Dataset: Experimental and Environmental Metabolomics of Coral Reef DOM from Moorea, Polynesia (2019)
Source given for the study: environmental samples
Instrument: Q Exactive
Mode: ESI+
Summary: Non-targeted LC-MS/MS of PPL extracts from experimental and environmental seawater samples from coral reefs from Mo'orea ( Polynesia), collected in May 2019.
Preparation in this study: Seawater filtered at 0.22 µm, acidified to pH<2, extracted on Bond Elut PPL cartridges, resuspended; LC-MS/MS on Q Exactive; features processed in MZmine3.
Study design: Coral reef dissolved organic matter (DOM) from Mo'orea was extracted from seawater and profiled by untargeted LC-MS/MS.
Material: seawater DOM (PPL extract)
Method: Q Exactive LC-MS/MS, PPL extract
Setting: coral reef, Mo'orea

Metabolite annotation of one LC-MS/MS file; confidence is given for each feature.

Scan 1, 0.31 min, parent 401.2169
strong (>30%): 101.060 [C5H9O2+] 111.044 [C6H7O2+] 129.055 [C6H9O3+] 147.065 [C6H11O4+] 183.102 [C10H15O3+] 201.112 [C10H17O4+]
medium (5-30%): 83.049 [C5H7O+] 255.159 [C14H23O4+]
weak (<5%): 311.151 329.160 [C16H25O7+] 401.218 [precursor]
Assignment: The ion is C20H33O8+. Class: Carboxylic acids and derivatives.

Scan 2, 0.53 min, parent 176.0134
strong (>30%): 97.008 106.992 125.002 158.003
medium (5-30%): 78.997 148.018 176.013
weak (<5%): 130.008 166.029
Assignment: Not annotated.

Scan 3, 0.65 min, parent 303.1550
strong (>30%): 303.155 [precursor]
medium (5-30%): 186.100 200.115 244.142 259.129 [C11H19N2O5+]
weak (<5%): 151.087 [C8H11N2O+] 165.102 [C9H13N2O+] 183.113 [C9H15N2O2+] 187.084 197.092 [C9H13N2O3+] 199.108 [C9H15N2O3+] 211.108 [C10H15N2O3+] 226.131 227.139 [C11H19N2O3+] 244.105 256.105 [C11H16N2O5+•] 270.121 288.132 [C12H20N2O6+•]
Assignment: C13H23N2O6+; most likely C13H22N2O6 as [M+H]+. No structure assigned. Class: Carboxylic acids and derivatives.
Ranked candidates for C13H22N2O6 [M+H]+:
CN=C1CC(O)(CO)CC(NC(C(=O)O)C(C)O)=C1OC 39%
COC1=C(NCC(C)O)CC(O)(CO)CC1=NCC(=O)O 14%
Palythinol, COC1=C(NC(C)CO)CC(O)(CO)CC1=NCC(=O)O 10%
other 37%

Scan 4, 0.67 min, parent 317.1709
strong (>30%): 317.172 [precursor]
medium (5-30%): 186.100 197.092 [C9H13N2O3+] 226.131 [C11H18N2O3+•] 258.158 270.121 [C12H18N2O5+•]
weak (<5%): 80.948 82.945 199.108 [C9H15N2O3+] 225.123 [C11H17N2O3+] 227.139 [C11H19N2O3+] 239.103 [C11H15N2O4+] 241.155 [C12H21N2O3+] 243.098 [C10H15N2O5+] 252.111 [C12H16N2O4+•] 259.129 [C11H19N2O5+] 273.144 [C12H21N2O5+] 302.148 [C13H22N2O6+•]
Assignment: C14H25N2O6+; most likely C14H24N2O6 as [M+H]+. No structure assigned. Class: Carboxylic acids and derivatives.

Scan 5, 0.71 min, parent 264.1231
strong (>30%): 264.124 [precursor]
medium (5-30%): 246.113 [C14H16NO3+]
weak (<5%): 144.066 [C6H10NO3+] 160.112 [C11H14N+] 164.920 176.107 [C11H14NO+] 190.086 [C11H12NO2+] 190.123 [C12H16NO+] 200.107 [C13H14NO+] 202.123 [C13H16NO+] 204.102 [C12H14NO2+] 204.138 218.118 [C13H16NO2+] 218.154 220.133 [C13H18NO2+] 228.103 [C14H14NO2+] 232.097 [C13H14NO3+] 246.150
Assignment: The ion is C14H18NO4+.

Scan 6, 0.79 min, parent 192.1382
strong (>30%): 119.049 [C8H7O+] 192.138 [precursor]
weak (<5%): 86.060 88.076 91.054 98.060 100.076 [C5H10NO+] 109.065 112.076 114.055 118.086 128.071 132.066 146.096 156.065 174.091 174.113 174.128
Assignment: The ion is C12H18NO+. Class: Benzene and substituted derivatives.

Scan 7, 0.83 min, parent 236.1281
strong (>30%): 236.128 [precursor]
medium (5-30%): 218.118 [C13H16NO2+]
weak (<5%): 98.060 [C5H8NO+] 111.044 [C6H7O2+] 126.055 [C6H8NO2+] 138.055 [C7H8NO2+] 141.055 [C7H9O3+] 158.081 [C7H12NO3+] 159.065 168.065 [C8H10NO3+] 176.092 176.107 [C11H14NO+] 190.085 [C11H12NO2+] 190.122 [C12H16NO+] 192.101 [C11H14NO2+] 212.941 218.082 218.102
Assignment: The ion is C13H18NO3+.

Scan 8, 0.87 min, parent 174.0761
strong (>30%): 128.071 [C6H10NO2+] 132.066 [C5H10NO3+]
medium (5-30%): 86.060 [C4H8NO+] 88.076 [C4H10NO+] 96.044 [C5H6NO+] 100.039 [C4H6NO2+] 114.055 [C5H8NO2+] 114.091 142.050 [C6H8NO3+] 156.066 [C7H10NO3+] 174.076 [precursor]
weak (<5%): 82.029 98.060 [C5H8NO+] 113.964
Assignment: C7H12NO4+; most likely C7H11NO4 as [M+H]+. No structure assigned. Class: Carboxylic acids and derivatives.

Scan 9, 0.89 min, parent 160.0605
strong (>30%): 100.039 [C4H6NO2+] 118.050 [C4H8NO3+] 142.050 [C6H8NO3+]
medium (5-30%): 96.044 [C5H6NO+] 113.964 114.055 [C5H8NO2+] 160.061 [precursor]
weak (<5%): 82.029 83.013
Assignment: C6H10NO4+; most likely C6H9NO4 as [M+H]+. No structure assigned.

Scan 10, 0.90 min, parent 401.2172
strong (>30%): 101.060 [C5H9O2+] 111.044 [C6H7O2+] 129.055 [C6H9O3+] 147.065 [C6H11O4+] 183.102 [C10H15O3+] 201.112 [C10H17O4+]
medium (5-30%): 83.049 [C5H7O+] 211.063 255.159 [C14H23O4+] 320.080 338.089 365.096 366.080 383.105 384.089
weak (<5%): 84.045 85.028 97.029 [C5H5O2+]
Assignment: The ion is C20H33O8+. Class: Carboxylic acids and derivatives.

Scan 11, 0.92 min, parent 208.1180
strong (>30%): 81.034 [C5H5O+] 99.044 [C5H7O2+] 141.055 [C7H9O3+] 173.081 [C8H13O4+]
medium (5-30%): 85.029 [C4H5O2+] 87.044 [C4H7O2+] 95.049 [C6H7O+] 97.028 [C5H5O2+] 111.044 [C6H7O2+] 113.060 [C6H9O2+] 127.039 [C6H7O3+] 127.075 [C7H11O2+] 129.055 [C6H9O3+] 143.070 [C7H11O3+] 144.066 159.065 [C7H11O4+] 190.086 190.122
Assignment: The ion is C8H18NO5+.

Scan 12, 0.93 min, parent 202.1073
strong (>30%): 83.049 [C5H7O+] 84.045 [C4H6NO+] 98.060 [C5H8NO+] 99.044 [C5H7O2+] 110.060 [C6H8NO+] 111.044 [C6H7O2+] 124.076 [C7H10NO+] 125.060 [C7H9O2+] 128.071 [C6H10NO2+] 140.071 [C7H10NO2+] 142.086 [C7H12NO2+] 152.071 [C8H10NO2+] 170.081 [C8H12NO3+] 184.097 [C9H14NO3+] 202.107 [precursor]
medium (5-30%): 86.060 [C4H8NO+] 112.076 [C6H10NO+] 126.055 [C6H8NO2+]
Assignment: The ion is C9H16NO4+.

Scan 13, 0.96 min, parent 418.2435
strong (>30%): 111.044 [C6H7O2+] 129.055 [C6H9O3+] 201.112 [C10H17O4+]
medium (5-30%): 83.049 [C5H7O+] 101.060 [C5H9O2+] 147.065 [C6H11O4+] 183.102 [C10H15O3+] 255.159 [C14H23O4+] 319.082 329.160 [C16H25O7+] 337.092 365.087 383.099 401.217 [C20H33O8+]
weak (<5%): 291.087 311.150 347.076 365.125
Assignment: The ion is C20H36NO8+.

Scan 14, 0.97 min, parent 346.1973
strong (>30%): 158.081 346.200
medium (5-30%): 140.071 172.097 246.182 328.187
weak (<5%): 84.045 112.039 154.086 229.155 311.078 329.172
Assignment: No annotation.

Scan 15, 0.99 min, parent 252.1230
strong (>30%): 252.125 [precursor]
medium (5-30%): 177.115 [C11H15NO+•] 206.117 [C12H16NO2+] 234.112 [C13H16NO3+]
weak (<5%): 102.055 [C4H8NO2+] 111.044 [C6H7O2+] 114.055 [C5H8NO2+] 127.039 [C6H7O3+] 136.062 162.092 [C10H12NO+] 176.107 [C11H14NO+] 180.102 [C10H14NO2+] 192.102 [C11H14NO2+] 192.138 193.097 208.169 234.077 234.147
Assignment: The ion is C13H18NO4+.

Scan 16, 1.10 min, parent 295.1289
strong (>30%): 295.130 [precursor]
medium (5-30%): 277.119 [C14H17N2O4+]
weak (<5%): 109.065 [C7H9O+] 111.044 [C6H7O2+] 123.080 [C8H11O+] 137.095 231.115 232.098 [C13H14NO3+] 233.128 [C13H17N2O2+] 235.110 249.089 249.125 251.103 [C12H15N2O4+] 259.109 260.091 [C14H14NO4+] 277.083 277.154 278.104
Assignment: The ion is C14H19N2O5+.

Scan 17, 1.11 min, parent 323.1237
strong (>30%): 323.125 [precursor]
medium (5-30%): 259.107 [C14H15N2O3+] 261.124 [C14H17N2O3+] 277.118 [C14H17N2O4+] 287.103 [C15H15N2O4+] 305.114 [C15H17N2O5+] 305.150 306.097 [C15H16NO6+]
weak (<5%): 83.049 [C5H7O+] 85.028 [C4H5O2+] 87.044 [C4H7O2+] 95.049 [C6H7O+] 111.044 [C6H7O2+] 219.149 260.092 [C14H14NO4+] 263.104 [C13H15N2O4+] 278.104 279.135
Assignment: The ion is C15H19N2O6+.

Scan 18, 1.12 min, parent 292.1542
strong (>30%): 292.155 [precursor]
medium (5-30%): 88.039 [C3H6NO2+] 130.050 [C5H8NO3+]
weak (<5%): 84.044 [C4H6NO+] 95.049 [C6H7O+] 112.076 [C6H10NO+] 121.065 [C8H9O+] 176.092 [C7H14NO4+] 183.065 [C9H11O4+] 193.085 [C11H13O3+] 221.081 [C12H13O4+] 239.090 246.112 [C14H16NO3+] 257.065 257.101 274.108 274.146 275.105
Assignment: The ion is C16H22NO4+.

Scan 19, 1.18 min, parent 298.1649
strong (>30%): 298.165 [precursor]
medium (5-30%): 87.044 [C4H7O2+] 97.029 [C5H5O2+] 127.039 [C6H7O3+] 152.057 166.073 281.114
weak (<5%): 99.044 [C5H7O2+] 111.044 [C6H7O2+] 125.060 [C7H9O2+] 139.039 [C7H7O3+] 153.055 [C8H9O3+] 213.075 [C10H13O5+] 252.160 [C14H22NO3+] 253.119 280.077 280.123 280.160
Assignment: The ion is C15H24NO5+. This ion alone may not settle the call.

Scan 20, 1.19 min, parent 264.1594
strong (>30%): 264.160 [precursor]
medium (5-30%): 144.066 [C6H10NO3+]
weak (<5%): 98.060 101.060 [C5H9O2+] 111.044 134.081 190.071 200.107 202.123 204.101 211.060 211.097 218.117 [C13H16NO2+] 220.131 228.102 246.112 246.150 247.112
Assignment: The ion is C15H22NO3+.

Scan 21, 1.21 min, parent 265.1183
strong (>30%): 265.120 [precursor]
medium (5-30%): 247.108 [C13H15N2O3+]
weak (<5%): 126.055 [C6H8NO2+] 144.065 [C6H10NO3+] 145.069 170.081 [C8H12NO3+] 188.092 [C8H14NO4+] 202.087 [C12H12NO2+] 202.107 203.119 [C12H15N2O+] 204.103 219.115 220.097 [C12H14NO3+] 221.128 [C12H17N2O2+] 229.101 237.124 [C12H17N2O3+] 247.145 248.091
Assignment: The ion is C13H17N2O4+.

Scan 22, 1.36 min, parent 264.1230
strong (>30%): 144.066 [C6H10NO3+] 264.124 [precursor]
medium (5-30%): 190.071 246.113 [C14H16NO3+]
weak (<5%): 98.060 101.060 134.081 218.118 220.133 246.153
Assignment: C14H18NO4+; most likely C14H17NO4 as [M+H]+. No structure assigned.
Ranked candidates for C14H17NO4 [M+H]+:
2-morpholin-4-yl-4-oxo-4-phenylbutanoic acid, O=C(CC(C(=O)O)N1CCOCC1)c1ccccc1 31%
other 69%

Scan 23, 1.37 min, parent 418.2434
strong (>30%): 111.044 [C6H7O2+] 129.055 [C6H9O3+] 201.112 [C10H17O4+]
medium (5-30%): 83.049 [C5H7O+] 101.060 [C5H9O2+] 147.065 [C6H11O4+] 183.102 [C10H15O3+] 255.159 [C14H23O4+] 291.086 319.082 329.160 [C16H25O7+] 337.092 365.086 365.125 383.097 401.217 [C20H33O8+]
weak (<5%): 273.076 355.103
Assignment: The ion is C20H36NO8+.

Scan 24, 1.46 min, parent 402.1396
strong (>30%): 111.044 [C6H7O2+] 129.055 [C6H9O3+] 201.112 [C10H17O4+] 303.087 [C16H15O6+] 321.098 [C16H17O7+] 331.081 [C17H15O7+] 349.092 [C17H17O8+] 367.103 [C17H19O9+] 385.114
medium (5-30%): 101.060 [C5H9O2+] 147.065 [C6H11O4+] 202.115 257.081 [C15H13O4+] 275.092 [C15H15O5+] 303.123 331.118 339.109 349.129
Assignment: C17H24NO10+; most likely C17H20O10 as [M+NH4]+. No structure assigned.

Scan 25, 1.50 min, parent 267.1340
strong (>30%): 267.135 [precursor]
medium (5-30%): 231.113 [C13H15N2O2+] 249.089 249.124 [C13H17N2O3+] 250.107 [C13H16NO4+]
weak (<5%): 93.070 [C7H9+] 107.086 [C8H11+] 109.065 [C7H9O+] 110.060 [C6H8NO+] 119.085 [C9H11+] 133.101 [C10H13+] 138.066 161.096 [C11H13O+] 187.090 190.086 [C11H12NO2+] 203.121 221.093 [C11H13N2O3+] 221.131
Assignment: The ion is C13H19N2O4+.

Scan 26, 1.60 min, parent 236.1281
strong (>30%): 236.128 [precursor]
medium (5-30%): 218.118 [C13H16NO2+]
weak (<5%): 86.060 [C4H8NO+] 88.076 [C4H10NO+] 111.044 [C6H7O2+] 121.076 129.055 [C6H9O3+] 146.081 [C6H12NO3+] 159.065 162.091 [C10H12NO+] 165.091 [C10H13O2+] 176.106 [C11H14NO+] 183.102 [C10H15O3+] 190.086 [C11H12NO2+] 190.122 [C12H16NO+] 200.108 [C13H14NO+] 218.082 218.152
Assignment: The ion is C13H18NO3+.

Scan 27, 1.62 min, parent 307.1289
strong (>30%): 307.130 [precursor]
medium (5-30%): 289.118 [C15H17N2O4+]
weak (<5%): 83.049 [C5H7O+] 126.055 [C6H8NO2+] 152.071 [C8H10NO2+] 159.117 [C12H15+] 168.065 [C8H10NO3+] 173.096 [C12H13O+] 202.107 [C9H16NO4+] 245.129 [C14H17N2O2+] 246.113 [C14H16NO3+] 261.123 [C14H17N2O3+] 262.128 263.139 [C14H19N2O3+] 271.107 [C15H15N2O3+] 289.082 289.153 290.104
Assignment: The ion is C15H19N2O5+.

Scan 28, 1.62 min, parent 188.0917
strong (>30%): 114.055 [C5H8NO2+] 128.071 [C6H10NO2+] 146.081 [C6H12NO3+] 156.066 [C7H10NO3+]
medium (5-30%): 86.060 [C4H8NO+] 96.044 [C5H6NO+] 124.076 [C7H10NO+] 170.081 [C8H12NO3+] 188.092 [precursor]
weak (<5%): 82.029 [C4H4NO+] 98.060 110.060 111.044 129.055 142.050 142.086 [C7H12NO2+] 170.064 170.117
Assignment: The ion is C8H14NO4+. Class: Organooxygen compounds.

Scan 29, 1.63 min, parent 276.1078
strong (>30%): 138.055 [C7H8NO2+]
medium (5-30%): 96.044 [C5H6NO+] 98.060 [C5H8NO+] 126.055 [C6H8NO2+] 144.066 [C6H10NO3+] 168.066 [C8H10NO3+] 186.076 [C8H12NO4+]
weak (<5%): 84.045 [C4H6NO+] 99.044 109.028 223.096 230.118 241.071 241.107 258.113 258.152
Assignment: The ion is C11H18NO7+. Class: Organooxygen compounds.
